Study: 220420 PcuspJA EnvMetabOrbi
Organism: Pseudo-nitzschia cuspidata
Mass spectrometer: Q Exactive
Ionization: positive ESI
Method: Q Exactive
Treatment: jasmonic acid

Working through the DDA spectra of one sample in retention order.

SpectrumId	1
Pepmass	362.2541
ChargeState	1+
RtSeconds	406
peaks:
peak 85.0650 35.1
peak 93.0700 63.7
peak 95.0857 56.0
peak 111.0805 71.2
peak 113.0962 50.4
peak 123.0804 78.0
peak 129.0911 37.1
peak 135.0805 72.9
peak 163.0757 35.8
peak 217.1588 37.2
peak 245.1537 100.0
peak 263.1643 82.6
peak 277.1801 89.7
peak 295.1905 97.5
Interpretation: C18H36NO6+; most likely C18H32O6 as [M+NH4]+. No structure assigned. (p = 0.99).
Annotated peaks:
  295.1905: C17H27O4+
  277.1801: C17H25O3+
  263.1643: C16H23O3+
  245.1537: C16H21O2+
  217.1588: C15H21O+
  163.0757: C10H11O2+
  135.0805: C9H11O+
  129.0911: C7H13O2+
  113.0962: C7H13O+
  111.0805: C7H11O+
  95.0857: C7H11+
  93.0700: C7H9+
  85.0650: C5H9O+

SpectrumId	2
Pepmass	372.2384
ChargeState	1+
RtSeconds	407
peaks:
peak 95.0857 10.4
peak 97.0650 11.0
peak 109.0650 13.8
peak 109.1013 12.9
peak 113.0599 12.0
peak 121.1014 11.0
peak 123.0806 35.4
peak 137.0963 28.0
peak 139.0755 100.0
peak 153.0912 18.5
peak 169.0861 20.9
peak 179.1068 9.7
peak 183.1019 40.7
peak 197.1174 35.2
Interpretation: C19H34NO6+; most likely C19H30O6 as [M+NH4]+. No structure assigned. (p = 0.99).
Annotated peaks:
  197.1174: C11H17O3+
  183.1019: C10H15O3+
  179.1068: C11H15O2+
  169.0861: C9H13O3+
  153.0912: C9H13O2+
  139.0755: C8H11O2+
  137.0963: C9H13O+
  113.0599: C6H9O2+
  109.1013: C8H13+
  109.0650: C7H9O+
  97.0650: C6H9O+
  95.0857: C7H11+

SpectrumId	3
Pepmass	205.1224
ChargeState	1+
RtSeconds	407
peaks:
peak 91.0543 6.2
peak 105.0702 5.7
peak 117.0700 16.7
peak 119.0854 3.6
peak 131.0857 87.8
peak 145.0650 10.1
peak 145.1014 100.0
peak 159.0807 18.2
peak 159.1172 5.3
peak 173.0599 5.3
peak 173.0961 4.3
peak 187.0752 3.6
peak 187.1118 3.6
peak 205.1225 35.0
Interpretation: Composition C13H17O2+; not identified further. (p = 1.00).
Annotated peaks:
  205.1225: precursor
  173.0961: C12H13O+
  159.1172: C12H15+
  159.0807: C11H11O+
  145.1014: C11H13+
  145.0650: C10H9O+
  131.0857: C10H11+
  117.0700: C9H9+
  105.0702: C8H9+
  91.0543: C7H7+

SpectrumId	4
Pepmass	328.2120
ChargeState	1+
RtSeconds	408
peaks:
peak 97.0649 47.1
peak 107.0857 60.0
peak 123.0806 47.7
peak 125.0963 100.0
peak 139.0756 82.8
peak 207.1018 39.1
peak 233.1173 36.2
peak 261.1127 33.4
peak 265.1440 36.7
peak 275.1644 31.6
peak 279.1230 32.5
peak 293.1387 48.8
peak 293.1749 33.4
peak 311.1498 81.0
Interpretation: C17H30NO5+; most likely C17H26O5 as [M+NH4]+. No structure assigned. (p = 0.98).
Annotated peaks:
  293.1749: C17H25O4+
  275.1644: C17H23O3+
  265.1440: C15H21O4+
  233.1173: C14H17O3+
  139.0756: C8H11O2+
  125.0963: C8H13O+
  107.0857: C8H11+
  97.0649: C6H9O+

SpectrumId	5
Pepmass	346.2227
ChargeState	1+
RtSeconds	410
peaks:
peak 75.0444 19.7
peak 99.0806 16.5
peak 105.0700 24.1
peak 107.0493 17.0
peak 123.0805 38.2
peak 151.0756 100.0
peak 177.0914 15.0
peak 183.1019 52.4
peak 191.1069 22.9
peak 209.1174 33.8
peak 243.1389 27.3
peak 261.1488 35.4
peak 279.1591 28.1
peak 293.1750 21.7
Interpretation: C17H32NO6+; most likely C17H28O6 as [M+NH4]+. No structure assigned. (p = 0.98).
Annotated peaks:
  293.1750: C17H25O4+
  279.1591: C16H23O4+
  261.1488: C16H21O3+
  243.1389: C16H19O2+
  183.1019: C10H15O3+
  177.0914: C11H13O2+
  151.0756: C9H11O2+
  107.0493: C7H7O+
  105.0700: C8H9+
  99.0806: C6H11O+
  75.0444: C3H7O2+

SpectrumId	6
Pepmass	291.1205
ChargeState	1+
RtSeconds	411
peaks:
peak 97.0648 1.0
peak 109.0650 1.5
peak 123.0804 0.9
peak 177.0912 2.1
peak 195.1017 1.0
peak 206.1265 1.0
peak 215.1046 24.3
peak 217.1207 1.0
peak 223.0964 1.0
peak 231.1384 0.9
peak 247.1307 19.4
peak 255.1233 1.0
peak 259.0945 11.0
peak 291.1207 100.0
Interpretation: C14H20NaO5+; most likely C14H20O5 as [M+Na]+. No structure assigned. (p = 0.96).
Annotated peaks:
  291.1207: precursor
  259.0945: C13H16NaO4+
  247.1307: C13H20NaO3+
  223.0964: C12H15O4+
  217.1207: C12H18NaO2+
  215.1046: C12H16NaO2+
  195.1017: C11H15O3+
  177.0912: C11H13O2+
  109.0650: C7H9O+

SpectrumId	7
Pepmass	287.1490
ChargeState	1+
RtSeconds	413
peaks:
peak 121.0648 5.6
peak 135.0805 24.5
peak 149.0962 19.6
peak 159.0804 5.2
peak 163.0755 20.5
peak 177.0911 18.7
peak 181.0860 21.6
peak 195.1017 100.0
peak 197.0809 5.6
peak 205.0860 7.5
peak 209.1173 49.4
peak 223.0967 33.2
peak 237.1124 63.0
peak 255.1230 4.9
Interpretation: C14H23O6+; most likely C14H22O6 as [M+H]+. No structure assigned. (p = 0.96).
Annotated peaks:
  255.1230: C13H19O5+
  237.1124: C13H17O4+
  223.0967: C12H15O4+
  209.1173: C12H17O3+
  205.0860: C12H13O3+
  197.0809: C10H13O4+
  195.1017: C11H15O3+
  181.0860: C10H13O3+
  177.0911: C11H13O2+
  159.0804: C11H11O+
  149.0962: C10H13O+
  135.0805: C9H11O+
  121.0648: C8H9O+

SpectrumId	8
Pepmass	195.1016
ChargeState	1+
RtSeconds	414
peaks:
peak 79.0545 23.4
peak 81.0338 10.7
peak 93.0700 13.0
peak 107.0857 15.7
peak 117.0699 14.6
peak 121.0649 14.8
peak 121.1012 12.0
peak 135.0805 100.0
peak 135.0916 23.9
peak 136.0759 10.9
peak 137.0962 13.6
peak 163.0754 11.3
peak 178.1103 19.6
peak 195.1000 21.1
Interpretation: Composition C11H15O3+; not identified further. (p = 1.00) Possibly an in-source product of 7.
Annotated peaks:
  195.1000: precursor
  163.0754: C10H11O2+
  137.0962: C9H13O+
  135.0805: C9H11O+
  121.0649: C8H9O+
  117.0699: C9H9+
  107.0857: C8H11+
  93.0700: C7H9+
  81.0338: C5H5O+
  79.0545: C6H7+

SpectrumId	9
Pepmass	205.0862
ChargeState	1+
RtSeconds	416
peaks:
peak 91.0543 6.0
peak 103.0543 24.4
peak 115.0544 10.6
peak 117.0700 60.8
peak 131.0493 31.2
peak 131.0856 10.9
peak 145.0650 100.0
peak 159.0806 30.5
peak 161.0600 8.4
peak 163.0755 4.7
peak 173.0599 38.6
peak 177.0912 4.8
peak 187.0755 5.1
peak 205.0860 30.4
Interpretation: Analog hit: Sinapyl alcohol | COc1cc(C=CCO)cc(OC)c1O | [M+H-H2O]+ | delta +12.0000 | +C. (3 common, 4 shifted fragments) Ion formula C12H13O3+. The link is tentative.
Annotated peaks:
  205.0860: precursor
  173.0599: C11H9O2+
  161.0600: C10H9O2+
  145.0650: C10H9O+
  131.0493: C9H7O+
  117.0700: C9H9+
  115.0544: C9H7+
  103.0543: C8H7+
  91.0543: C7H7+

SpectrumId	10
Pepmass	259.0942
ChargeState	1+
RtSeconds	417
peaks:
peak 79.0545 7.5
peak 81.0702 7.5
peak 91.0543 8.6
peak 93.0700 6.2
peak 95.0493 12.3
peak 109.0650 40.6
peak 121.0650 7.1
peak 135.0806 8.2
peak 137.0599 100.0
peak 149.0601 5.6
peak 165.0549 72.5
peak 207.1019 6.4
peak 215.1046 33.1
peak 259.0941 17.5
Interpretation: Composition C13H16NaO4+; not identified further. This ion alone may not settle the call. (p = 0.97).
Annotated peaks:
  259.0941: precursor
  215.1046: C12H16NaO2+
  207.1019: C12H15O3+
  165.0549: C9H9O3+
  149.0601: C9H9O2+
  137.0599: C8H9O2+
  135.0806: C9H11O+
  121.0650: C8H9O+
  109.0650: C7H9O+
  95.0493: C6H7O+
  93.0700: C7H9+
  91.0543: C7H7+
  81.0702: C6H9+
  79.0545: C6H7+

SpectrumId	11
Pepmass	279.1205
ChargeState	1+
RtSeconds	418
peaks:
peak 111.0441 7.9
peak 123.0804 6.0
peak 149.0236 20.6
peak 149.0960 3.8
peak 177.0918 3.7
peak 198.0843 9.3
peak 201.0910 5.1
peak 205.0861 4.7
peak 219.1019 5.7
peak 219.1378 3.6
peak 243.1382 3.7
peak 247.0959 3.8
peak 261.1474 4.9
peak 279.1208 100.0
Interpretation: Composition C13H20NaO5+; not identified further. This ion alone may not settle the call. (p = 0.96).
Annotated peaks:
  279.1208: precursor
  219.1019: C13H15O3+
  205.0861: C12H13O3+
  201.0910: C13H13O2+
  177.0918: C11H13O2+
  149.0960: C10H13O+
  149.0236: C8H5O3+
  111.0441: C6H7O2+

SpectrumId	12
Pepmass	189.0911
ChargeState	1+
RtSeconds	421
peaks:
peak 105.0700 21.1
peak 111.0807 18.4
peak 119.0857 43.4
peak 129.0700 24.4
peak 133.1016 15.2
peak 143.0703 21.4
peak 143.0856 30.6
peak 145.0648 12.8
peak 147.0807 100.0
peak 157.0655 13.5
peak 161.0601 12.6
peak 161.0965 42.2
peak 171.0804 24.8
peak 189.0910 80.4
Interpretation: Composition C12H13O2+; not identified further. (p = 1.00).
Annotated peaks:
  189.0910: precursor
  171.0804: C12H11O+
  161.0965: C11H13O+
  161.0601: C10H9O2+
  157.0655: C11H9O+
  147.0807: C10H11O+
  145.0648: C10H9O+
  143.0856: C11H11+
  129.0700: C10H9+
  119.0857: C9H11+
  105.0700: C8H9+

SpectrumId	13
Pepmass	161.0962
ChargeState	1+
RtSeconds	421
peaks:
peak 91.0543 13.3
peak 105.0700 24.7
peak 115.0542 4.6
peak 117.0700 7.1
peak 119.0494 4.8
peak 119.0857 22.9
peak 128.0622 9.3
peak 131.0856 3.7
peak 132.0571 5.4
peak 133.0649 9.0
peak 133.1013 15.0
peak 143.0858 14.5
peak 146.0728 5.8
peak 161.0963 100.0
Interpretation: Composition C11H13O+; not identified further. (p = 1.00) May be an in-source fragment of 12.
Annotated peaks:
  161.0963: precursor
  146.0728: C10H10O+•
  143.0858: C11H11+
  133.0649: C9H9O+
  132.0571: C9H8O+•
  131.0856: C10H11+
  128.0622: C10H8+•
  119.0857: C9H11+
  119.0494: C8H7O+
  117.0700: C9H9+
  115.0542: C9H7+
  105.0700: C8H9+
  91.0543: C7H7+

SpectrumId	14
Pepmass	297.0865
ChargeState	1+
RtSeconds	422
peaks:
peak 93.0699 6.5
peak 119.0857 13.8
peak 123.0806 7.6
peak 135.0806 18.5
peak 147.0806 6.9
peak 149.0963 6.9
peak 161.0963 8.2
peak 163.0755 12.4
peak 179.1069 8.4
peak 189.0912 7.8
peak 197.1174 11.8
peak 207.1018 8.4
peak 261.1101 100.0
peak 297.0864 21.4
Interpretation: Formula only (level 4): C13H16ClF3O2, [M+H]+.
Annotated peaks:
  297.0864: precursor
  261.1101: C13H16F3O2+
  179.1069: C11H15O2+
  161.0963: C11H13O+
  149.0963: C10H13O+
  147.0806: C10H11O+
  135.0806: C9H11O+
  119.0857: C9H11+
  93.0699: C7H9+

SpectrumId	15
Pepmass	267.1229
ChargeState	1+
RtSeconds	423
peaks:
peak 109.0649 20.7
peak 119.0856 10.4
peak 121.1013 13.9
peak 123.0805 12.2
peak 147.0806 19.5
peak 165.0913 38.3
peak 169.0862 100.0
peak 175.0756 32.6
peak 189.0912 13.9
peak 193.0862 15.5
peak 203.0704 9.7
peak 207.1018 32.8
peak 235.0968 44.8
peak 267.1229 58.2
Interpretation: Composition C14H19O5+; not identified further. (p = 1.00).
Annotated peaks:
  267.1229: precursor
  235.0968: C13H15O4+
  207.1018: C12H15O3+
  203.0704: C12H11O3+
  193.0862: C11H13O3+
  189.0912: C12H13O2+
  175.0756: C11H11O2+
  169.0862: C9H13O3+
  165.0913: C10H13O2+
  147.0806: C10H11O+
  119.0856: C9H11+
  109.0649: C7H9O+

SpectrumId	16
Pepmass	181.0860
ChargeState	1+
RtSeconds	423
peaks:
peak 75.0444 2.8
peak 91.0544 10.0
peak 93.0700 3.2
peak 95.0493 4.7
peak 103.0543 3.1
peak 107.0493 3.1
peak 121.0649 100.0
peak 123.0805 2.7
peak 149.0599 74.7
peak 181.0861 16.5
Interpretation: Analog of 2,6-Dimethoxy-4-methylphenol (COc1cc(C)cc(OC)c1O); mass difference +12.0000, +C. 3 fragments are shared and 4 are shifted. Likely C10H12O3, observed as [M+H]+.
Annotated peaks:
  181.0861: precursor
  149.0599: C9H9O2+
  121.0649: C8H9O+
  107.0493: C7H7O+
  103.0543: C8H7+
  95.0493: C6H7O+
  93.0700: C7H9+
  91.0544: C7H7+

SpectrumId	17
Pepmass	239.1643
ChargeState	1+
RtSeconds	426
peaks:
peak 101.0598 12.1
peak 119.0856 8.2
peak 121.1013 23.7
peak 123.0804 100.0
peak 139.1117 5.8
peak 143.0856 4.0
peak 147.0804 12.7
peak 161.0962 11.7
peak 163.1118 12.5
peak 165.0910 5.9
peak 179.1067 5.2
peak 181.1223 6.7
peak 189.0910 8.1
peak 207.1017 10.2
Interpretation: Composition C14H23O3+; not identified further. (p = 0.97).
Annotated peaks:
  181.1223: C11H17O2+
  179.1067: C11H15O2+
  165.0910: C10H13O2+
  163.1118: C11H15O+
  161.0962: C11H13O+
  139.1117: C9H15O+
  119.0856: C9H11+
  101.0598: C5H9O2+

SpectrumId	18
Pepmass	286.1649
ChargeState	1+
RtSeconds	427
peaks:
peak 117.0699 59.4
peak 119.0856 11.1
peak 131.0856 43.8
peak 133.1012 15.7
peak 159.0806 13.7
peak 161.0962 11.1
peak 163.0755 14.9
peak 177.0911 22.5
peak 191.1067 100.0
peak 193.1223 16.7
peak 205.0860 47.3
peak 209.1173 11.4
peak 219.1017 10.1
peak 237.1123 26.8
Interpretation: Composition C14H24NO5+; not identified further. (p = 1.00).
Annotated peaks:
  237.1123: C13H17O4+
  219.1017: C13H15O3+
  209.1173: C12H17O3+
  205.0860: C12H13O3+
  193.1223: C12H17O2+
  191.1067: C12H15O2+
  177.0911: C11H13O2+
  161.0962: C11H13O+
  159.0806: C11H11O+
  131.0856: C10H11+
  119.0856: C9H11+
  117.0699: C9H9+

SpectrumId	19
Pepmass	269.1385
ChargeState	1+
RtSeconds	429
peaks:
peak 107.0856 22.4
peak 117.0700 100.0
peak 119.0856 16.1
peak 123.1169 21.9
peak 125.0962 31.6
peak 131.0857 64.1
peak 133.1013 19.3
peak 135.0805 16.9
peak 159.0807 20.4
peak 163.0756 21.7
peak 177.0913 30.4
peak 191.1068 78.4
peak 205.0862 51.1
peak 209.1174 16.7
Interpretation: Composition C14H21O5+; not identified further. (p = 1.00).
Annotated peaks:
  209.1174: C12H17O3+
  205.0862: C12H13O3+
  191.1068: C12H15O2+
  177.0913: C11H13O2+
  163.0756: C10H11O2+
  159.0807: C11H11O+
  135.0805: C9H11O+
  131.0857: C10H11+
  125.0962: C8H13O+
  123.1169: C9H15+
  119.0856: C9H11+
  117.0700: C9H9+
  107.0856: C8H11+

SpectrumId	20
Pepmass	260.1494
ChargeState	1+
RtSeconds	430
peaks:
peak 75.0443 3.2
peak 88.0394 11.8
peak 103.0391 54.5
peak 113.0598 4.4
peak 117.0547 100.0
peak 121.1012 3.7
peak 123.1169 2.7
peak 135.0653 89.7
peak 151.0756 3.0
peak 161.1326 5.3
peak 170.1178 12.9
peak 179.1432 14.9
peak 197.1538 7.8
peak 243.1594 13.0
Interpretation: C12H22NO5+; most likely C12H21NO5 as [M+H]+. No structure assigned. Class: Carboxylic acids and derivatives. (p = 0.96).
Annotated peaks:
  170.1178: C9H16NO2+
  135.0653: C5H11O4+
  117.0547: C5H9O3+
  113.0598: C6H9O2+
  103.0391: C4H7O3+
  88.0394: C3H6NO2+
